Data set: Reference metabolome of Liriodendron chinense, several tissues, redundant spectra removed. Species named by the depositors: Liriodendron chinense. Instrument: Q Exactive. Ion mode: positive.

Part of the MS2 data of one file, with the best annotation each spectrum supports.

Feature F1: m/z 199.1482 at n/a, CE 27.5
strong (>30%): 199.1482 [C15H19+ precursor] 157.1012 [C12H13+] 143.0856 [C11H11+]
medium (5-30%): 142.0778 [C11H10+•] 171.1168 [C13H15+] 105.0702 [C8H9+] 129.0701 [C10H9+] 128.0622 [C10H8+•] 81.0705 [C6H9+] 119.0857 [C9H11+] 91.0548 [C7H7+] 131.0857 [C10H11+] 93.0704 [C7H9+] 79.0549 [C6H7+]
Annotation?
The ion is C15H19+. Estimated probability 1.00.

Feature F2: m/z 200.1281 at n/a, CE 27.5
strong (>30%): 200.1282 [C10H18NO3+ precursor] 70.0659 [C4H8N+] 140.1070 [C8H14NO+] 126.1279 [C8H16N+]
medium (5-30%): 142.1227 [C8H16NO+] 71.0499 [C4H7O+] 81.0705 [C6H9+] 96.0813 [C6H10N+] 72.0816 [C4H10N+] 168.1384 134.9966 140.0709 [C7H10NO2+]
weak (<5%): 113.0600 [C6H9O2+] 116.9860
What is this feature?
The ion is C10H18NO3+. Estimated probability 0.98.

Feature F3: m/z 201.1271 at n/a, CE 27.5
strong (>30%): 143.0854 [C11H11+] 201.1272 [C14H17O+ precursor] 128.0621 [C10H8+•] 131.0856 [C10H11+]
medium (5-30%): 159.1168 [C12H15+] 145.1011 [C11H13+] 159.0804 [C11H11O+] 183.1167 [C14H15+] 168.0933 [C13H12+•] 105.0702 [C8H9+] 173.1325 [C13H17+] 155.0854 [C12H11+] 91.0546 [C7H7+] 142.0776 [C11H10+•]
Annotation?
The ion is C14H17O+. Estimated probability 1.00.
